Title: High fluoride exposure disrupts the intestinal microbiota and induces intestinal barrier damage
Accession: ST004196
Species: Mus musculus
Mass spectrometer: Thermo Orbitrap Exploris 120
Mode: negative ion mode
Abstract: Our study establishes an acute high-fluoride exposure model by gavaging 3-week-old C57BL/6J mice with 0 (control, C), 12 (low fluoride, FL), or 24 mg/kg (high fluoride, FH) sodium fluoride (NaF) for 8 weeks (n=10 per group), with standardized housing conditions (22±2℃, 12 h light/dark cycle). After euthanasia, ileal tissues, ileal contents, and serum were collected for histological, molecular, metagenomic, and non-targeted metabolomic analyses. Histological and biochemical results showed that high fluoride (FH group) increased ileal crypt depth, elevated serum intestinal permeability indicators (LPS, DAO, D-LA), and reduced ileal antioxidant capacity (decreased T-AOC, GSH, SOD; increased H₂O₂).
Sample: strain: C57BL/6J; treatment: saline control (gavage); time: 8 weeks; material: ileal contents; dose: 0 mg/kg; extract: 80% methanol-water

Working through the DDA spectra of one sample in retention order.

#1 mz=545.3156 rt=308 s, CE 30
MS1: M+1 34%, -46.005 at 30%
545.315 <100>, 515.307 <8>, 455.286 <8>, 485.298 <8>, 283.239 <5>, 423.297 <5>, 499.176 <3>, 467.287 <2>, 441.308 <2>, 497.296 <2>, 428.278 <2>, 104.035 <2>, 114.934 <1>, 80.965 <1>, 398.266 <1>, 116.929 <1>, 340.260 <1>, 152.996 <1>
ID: No confident match or formula.

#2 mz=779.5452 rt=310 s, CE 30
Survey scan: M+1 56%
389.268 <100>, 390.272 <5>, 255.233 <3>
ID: Composition C48H75O8-; not identified further.
Peaks: 389.268 = C24H37O4-

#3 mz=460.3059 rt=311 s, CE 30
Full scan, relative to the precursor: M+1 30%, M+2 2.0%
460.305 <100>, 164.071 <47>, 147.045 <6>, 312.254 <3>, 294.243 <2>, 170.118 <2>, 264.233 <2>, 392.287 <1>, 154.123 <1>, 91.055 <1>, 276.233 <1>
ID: C27H42NO5-; most likely C27H43NO5 as [M-H]-. No structure assigned.
Ranked candidates for C27H43NO5 [M-H]-: 0.17 O=C(CCCCCCCC1OC1CCCCCCCCO)NC(Cc1ccccc1)C(=O)O (in silico); 0.83 not listed
Peaks: 147.045 = C9H7O2-; 164.071 = C9H10NO2-; 294.243 = C18H32NO2-; 312.254 = C18H34NO3-; 460.305 = C27H42NO5- (precursor)

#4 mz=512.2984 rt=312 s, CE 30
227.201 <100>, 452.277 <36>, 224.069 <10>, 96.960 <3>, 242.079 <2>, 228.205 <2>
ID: Fragments are those of a lysophosphatidylcholine. Mass fits LPC 14:0, C22H46NO7P, as [M+HCOO]-.
Peaks: 224.069 = C7H15NO5P-; 227.201 = C14H27O2-; 452.277 = C21H43NO7P- (C2H4O2 lost)

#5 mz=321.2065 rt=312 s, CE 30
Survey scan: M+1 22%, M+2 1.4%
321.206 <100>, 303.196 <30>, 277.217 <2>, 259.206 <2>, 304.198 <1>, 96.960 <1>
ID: C19H29O4-; most likely C19H30O4 as [M-H]-. No structure assigned.
Peaks: 259.206 = C18H27O- (CH2O3 lost); 277.217 = C18H29O2- (CO2 lost); 303.196 = C19H27O3- (H2O lost); 321.206 = C19H29O4- (precursor)

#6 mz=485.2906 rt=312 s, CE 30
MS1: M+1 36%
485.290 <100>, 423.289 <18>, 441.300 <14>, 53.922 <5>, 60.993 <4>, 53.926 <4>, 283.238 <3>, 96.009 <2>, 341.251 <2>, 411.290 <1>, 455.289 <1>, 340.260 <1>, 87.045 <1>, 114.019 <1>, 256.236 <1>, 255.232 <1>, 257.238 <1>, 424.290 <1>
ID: Composition C29H41O6-; not identified further.
Peaks: 60.993 = CHO3-; 87.045 = C4H7O2-; 411.290 = C27H39O3- (C2H2O3 lost); 423.289 = C28H39O3- (CH2O3 lost); 441.300 = C28H41O4- (CO2 lost); 485.290 = C29H41O6- (precursor)

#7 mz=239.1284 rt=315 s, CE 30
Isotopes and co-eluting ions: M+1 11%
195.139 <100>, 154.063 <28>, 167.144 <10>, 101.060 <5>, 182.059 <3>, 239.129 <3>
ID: C13H19O4-; most likely C13H20O4 as [M-H]-. No structure assigned.
Ranked candidates for C13H20O4 [M-H]-: 0.07 CC(C)CC(=O)C1=C(O)C(CC(C)C)OC1=O; 0.07 CC(C)(C)C(=O)C1(O)OC(=O)C=C1C(C)(C)C (in silico); 0.86 not listed
Peaks: 101.060 = C5H9O2-; 154.063 = C8H10O3-•; 167.144 = C11H19O- (C2O3 lost); 195.139 = C12H19O2- (CO2 lost); 239.129 = C13H19O4- (precursor)

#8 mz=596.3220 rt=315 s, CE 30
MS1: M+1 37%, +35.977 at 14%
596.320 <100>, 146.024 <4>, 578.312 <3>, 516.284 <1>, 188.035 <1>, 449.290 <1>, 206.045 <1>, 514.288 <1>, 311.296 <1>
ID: No annotation.

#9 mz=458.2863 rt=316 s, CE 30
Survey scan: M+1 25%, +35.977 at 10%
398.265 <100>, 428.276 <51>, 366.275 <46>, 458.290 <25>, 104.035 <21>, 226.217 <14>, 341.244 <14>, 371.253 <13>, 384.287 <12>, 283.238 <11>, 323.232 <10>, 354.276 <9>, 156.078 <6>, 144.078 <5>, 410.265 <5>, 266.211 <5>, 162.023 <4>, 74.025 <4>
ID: Composition C22H40N3O7-; not identified further.
Peaks: 74.025 = C2H4NO2-; 104.035 = C3H6NO3-; 144.078 = C5H10N3O2-; 156.078 = C6H10N3O2-; 226.217 = C14H28NO-; 266.211 = C16H28NO2-; 283.238 = C16H31N2O2-; 341.244 = C18H33N2O4-; 354.276 = C19H36N3O3-; 366.275 = C20H36N3O3- (C2H4O4 lost); 371.253 = C19H35N2O5- (C3H5NO2 lost); 384.287 = C20H38N3O4- (C2H2O3 lost); 398.265 = C20H36N3O5- (C2H4O2 lost); 410.265 = C21H36N3O5- (CH4O2 lost); 428.276 = C21H38N3O6- (CH2O lost); 458.290 = C22H40N3O7- (precursor)

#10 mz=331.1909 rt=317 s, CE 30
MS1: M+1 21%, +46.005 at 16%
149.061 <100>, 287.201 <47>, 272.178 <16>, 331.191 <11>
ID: C20H27O4-; most likely C20H28O4 as [M-H]-. No structure assigned.
Ranked candidates for C20H28O4 [M-H]-: 0.39 7'-carboxy-gamma-tocotrienol, CC(=CCCC1(C)CCc2cc(O)c(C)c(C)c2O1)CCC(=O)O; 0.20 CCOC(=O)C(C)=CCCC1(C)CCc2cc(O)c(C)c(C)c2O1; 0.04 CC(C)=CCc1c(O)c(C)c(C)c2c1CCC(C)(CCC(=O)O)O2; 0.37 not listed
Peaks: 149.061 = C9H9O2-; 272.178 = C18H24O2-•; 287.201 = C19H27O2- (CO2 lost); 331.191 = C20H27O4- (precursor)

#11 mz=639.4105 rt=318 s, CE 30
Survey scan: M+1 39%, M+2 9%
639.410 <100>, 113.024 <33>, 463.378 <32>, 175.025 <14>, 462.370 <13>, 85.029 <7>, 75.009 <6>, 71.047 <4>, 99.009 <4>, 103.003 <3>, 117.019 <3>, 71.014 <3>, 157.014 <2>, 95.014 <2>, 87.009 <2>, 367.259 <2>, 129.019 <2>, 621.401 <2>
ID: Composition C35H59O10-; not identified further.
Peaks: 71.014 = C3H3O2-; 75.009 = C2H3O3-; 85.029 = C4H5O2-; 87.009 = C3H3O3-; 95.014 = C5H3O2-; 99.009 = C4H3O3-; 103.003 = C3H3O4-; 113.024 = C5H5O3-; 117.019 = C4H5O4-; 129.019 = C5H5O4-; 157.014 = C6H5O5-; 175.025 = C6H7O6-; 462.370 = C29H50O4-•; 463.378 = C29H51O4-; 621.401 = C35H57O9- (H2O lost); 639.410 = C35H59O10- (precursor)

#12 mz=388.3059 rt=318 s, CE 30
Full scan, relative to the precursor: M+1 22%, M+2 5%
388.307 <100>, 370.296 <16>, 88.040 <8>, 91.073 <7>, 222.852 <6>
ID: Composition C21H42NO5-; not identified further.
Peaks: 88.040 = C3H6NO2-; 370.296 = C21H40NO4- (H2O lost); 388.307 = C21H42NO5- (precursor)

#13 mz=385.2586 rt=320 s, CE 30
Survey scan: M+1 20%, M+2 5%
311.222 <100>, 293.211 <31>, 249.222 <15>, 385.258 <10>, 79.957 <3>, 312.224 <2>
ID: Composition C21H37O6-; not identified further.
Peaks: 249.222 = C17H29O-; 293.211 = C18H29O3- (C3H8O3 lost); 311.222 = C18H31O4- (C3H6O2 lost); 385.258 = C21H37O6- (precursor)

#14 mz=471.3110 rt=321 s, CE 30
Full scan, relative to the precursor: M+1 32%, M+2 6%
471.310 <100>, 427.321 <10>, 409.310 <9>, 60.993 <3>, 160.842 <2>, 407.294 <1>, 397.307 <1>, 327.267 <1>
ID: Composition C29H43O5-; not identified further.
Peaks: 60.993 = CHO3-; 407.294 = C28H39O2- (CH2O2 + H2O lost); 409.310 = C28H41O2- (CH2O3 lost); 427.321 = C28H43O3- (CO2 lost); 471.310 = C29H43O5- (precursor)

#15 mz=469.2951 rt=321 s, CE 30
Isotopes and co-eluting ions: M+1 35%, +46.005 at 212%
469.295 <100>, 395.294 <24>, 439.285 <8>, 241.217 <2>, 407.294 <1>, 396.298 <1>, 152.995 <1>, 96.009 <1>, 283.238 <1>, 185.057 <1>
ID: C29H41O5-; most likely C29H42O5 as [M-H]-. No structure assigned.
Ranked candidates for C29H42O5 [M-H]-: 0.40 CC(=CCCC(C)C1CCC2(C)C3CCC45OCC3(C(=O)CC12C)C4CCC(=O)C5C)C(=O)O; 0.60 not listed
Peaks: 241.217 = C15H29O2-; 395.294 = C27H39O2- (C2H2O3 lost); 407.294 = C28H39O2- (CH2O3 lost); 439.285 = C28H39O4- (CH2O lost); 469.295 = C29H41O5- (precursor)

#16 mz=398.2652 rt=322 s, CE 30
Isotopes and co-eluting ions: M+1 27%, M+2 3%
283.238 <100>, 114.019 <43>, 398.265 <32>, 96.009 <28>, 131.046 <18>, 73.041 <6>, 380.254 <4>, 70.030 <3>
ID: Composition C20H36N3O5-; not identified further.
Peaks: 73.041 = C2H5N2O-; 96.009 = C4H2NO2-; 114.019 = C4H4NO3-; 131.046 = C4H7N2O3-; 283.238 = C16H31N2O2-; 398.265 = C20H36N3O5- (precursor)

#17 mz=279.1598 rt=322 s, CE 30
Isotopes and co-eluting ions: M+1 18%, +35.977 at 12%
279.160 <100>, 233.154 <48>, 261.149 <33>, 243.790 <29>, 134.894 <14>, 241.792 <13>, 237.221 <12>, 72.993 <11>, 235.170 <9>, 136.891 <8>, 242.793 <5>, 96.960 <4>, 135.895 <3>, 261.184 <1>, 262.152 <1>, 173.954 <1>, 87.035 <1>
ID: Composition C16H23O4-; not identified further.
Peaks: 72.993 = C2HO3-; 233.154 = C15H21O2- (CH2O2 lost); 235.170 = C15H23O2- (CO2 lost); 261.149 = C16H21O3- (H2O lost); 279.160 = C16H23O4- (precursor)

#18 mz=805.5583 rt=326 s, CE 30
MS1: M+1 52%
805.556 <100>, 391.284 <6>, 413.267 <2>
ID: Composition C48H78NaO8-; not identified further. This ion alone may not settle the call.
Peaks: 391.284 = C24H39O4-; 413.267 = C24H38NaO4-; 805.556 = C48H78NaO8- (precursor)

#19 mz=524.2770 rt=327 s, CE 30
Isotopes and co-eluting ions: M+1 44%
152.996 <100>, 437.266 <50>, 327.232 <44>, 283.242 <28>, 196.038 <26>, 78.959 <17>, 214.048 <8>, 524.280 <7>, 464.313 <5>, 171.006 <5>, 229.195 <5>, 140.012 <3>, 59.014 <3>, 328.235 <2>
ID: [M-H]- of LPE 22:6, C27H44NO7P (rule-based lipid annotation).
Peaks: 78.959 = O3P-; 152.996 = C3H6O5P-; 171.006 = C3H8O6P-; 196.038 = C5H11NO5P-; 214.048 = C5H13NO6P-; 229.195 = C17H25-; 283.242 = C21H31-; 327.232 = C22H31O2-; 524.280 = C27H43NO7P- (precursor)

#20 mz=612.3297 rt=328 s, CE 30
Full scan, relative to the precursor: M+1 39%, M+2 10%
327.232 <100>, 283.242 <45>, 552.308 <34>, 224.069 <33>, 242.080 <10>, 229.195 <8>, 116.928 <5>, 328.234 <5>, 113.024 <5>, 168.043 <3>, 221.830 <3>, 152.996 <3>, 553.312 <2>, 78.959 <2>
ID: Fragments are those of a lysophosphatidylcholine. Mass fits LPC 22:6, C30H50NO7P, as [M+HCOO]-.
Peaks: 113.024 = C5H5O3-; 224.069 = C7H15NO5P-; 229.195 = C17H25-; 242.080 = C7H17NO6P-; 283.242 = C21H31-; 327.232 = C22H31O2-; 552.308 = C29H47NO7P- (C2H4O2 lost)

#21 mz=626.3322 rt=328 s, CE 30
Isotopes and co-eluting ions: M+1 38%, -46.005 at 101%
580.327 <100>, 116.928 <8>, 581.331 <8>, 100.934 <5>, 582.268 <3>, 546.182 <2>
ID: No confident match or formula.

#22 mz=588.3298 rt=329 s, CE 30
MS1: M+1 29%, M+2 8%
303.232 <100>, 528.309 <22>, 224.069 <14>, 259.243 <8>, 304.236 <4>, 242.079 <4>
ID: lysophosphatidylcholine; LPC 20:4; C28H50NO7P; [M+HCOO]-.
Peaks: 224.069 = C7H15NO5P-; 259.243 = C19H31-; 303.232 = C20H31O2-; 528.309 = C27H47NO7P- (C2H4O2 lost)

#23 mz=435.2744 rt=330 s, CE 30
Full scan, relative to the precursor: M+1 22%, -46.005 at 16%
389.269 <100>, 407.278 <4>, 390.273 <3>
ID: Composition C25H39O6-; not identified further.
Peaks: 389.269 = C24H37O4- (CH2O2 lost)

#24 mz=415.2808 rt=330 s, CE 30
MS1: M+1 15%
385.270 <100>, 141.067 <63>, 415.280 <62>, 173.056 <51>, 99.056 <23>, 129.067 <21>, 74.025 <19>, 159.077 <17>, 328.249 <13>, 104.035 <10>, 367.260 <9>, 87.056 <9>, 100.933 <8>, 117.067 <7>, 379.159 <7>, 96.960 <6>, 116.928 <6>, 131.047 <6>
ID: C21H39N2O6-; most likely C21H40N2O6 as [M-H]-. No structure assigned.
Ranked candidates for C21H40N2O6 [M-H]-: 0.15 CCCCCCCCCCCCCC(O)CC(=O)NCC(=O)NC(CO)C(=O)O (in silico); 0.03 CC(C)CCCCCCCCCCC(O)CC(=O)NCC(=O)NC(CO)C(=O)O (in silico); 0.82 not listed
Peaks: 74.025 = C2H4NO2-; 87.056 = C3H7N2O-; 99.056 = C4H7N2O-; 104.035 = C3H6NO3-; 117.067 = C4H9N2O2-; 129.067 = C5H9N2O2-; 131.047 = C4H7N2O3-; 141.067 = C6H9N2O2-; 159.077 = C6H11N2O3-; 173.056 = C6H9N2O4-; 328.249 = C18H34NO4- (C3H5NO2 lost); 367.260 = C20H35N2O4- (CH4O2 lost); 385.270 = C20H37N2O5- (CH2O lost); 415.280 = C21H39N2O6- (precursor)

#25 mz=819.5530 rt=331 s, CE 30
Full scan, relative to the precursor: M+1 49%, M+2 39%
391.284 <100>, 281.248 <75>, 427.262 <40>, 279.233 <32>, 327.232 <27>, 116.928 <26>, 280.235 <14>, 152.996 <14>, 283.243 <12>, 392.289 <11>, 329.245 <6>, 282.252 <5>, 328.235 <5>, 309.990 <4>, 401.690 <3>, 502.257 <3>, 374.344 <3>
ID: Composition C48H80ClO8-; not identified further. This ion alone may not settle the call.
Peaks: 152.996 = C4H6ClO4-; 279.233 = C18H31O2-; 281.248 = C18H33O2-; 283.243 = C21H31-; 327.232 = C22H31O2-; 391.284 = C24H39O4-; 427.262 = C24H40ClO4-

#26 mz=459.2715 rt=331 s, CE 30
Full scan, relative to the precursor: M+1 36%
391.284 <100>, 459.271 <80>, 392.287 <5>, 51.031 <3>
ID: Composition C25H40NaO6-; not identified further. This ion alone may not settle the call.
Peaks: 391.284 = C24H39O4- (CHNaO2 lost); 459.271 = C25H40NaO6- (precursor)

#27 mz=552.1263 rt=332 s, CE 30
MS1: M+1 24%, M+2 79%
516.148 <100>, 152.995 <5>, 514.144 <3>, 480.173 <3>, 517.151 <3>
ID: No confident match or formula.

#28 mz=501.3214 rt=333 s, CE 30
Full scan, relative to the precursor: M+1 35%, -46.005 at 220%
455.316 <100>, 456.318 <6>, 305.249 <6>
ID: Composition C30H45O6-; not identified further.
Peaks: 305.249 = C20H33O2-; 455.316 = C29H43O4- (CH2O2 lost)

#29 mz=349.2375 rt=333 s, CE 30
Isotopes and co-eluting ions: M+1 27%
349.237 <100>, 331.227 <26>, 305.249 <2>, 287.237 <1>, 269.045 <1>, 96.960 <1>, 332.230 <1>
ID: C21H33O4-; most likely C21H34O4 as [M-H]-. No structure assigned.
Peaks: 287.237 = C20H31O- (CH2O3 lost); 305.249 = C20H33O2- (CO2 lost); 331.227 = C21H31O3- (H2O lost); 349.237 = C21H33O4- (precursor)
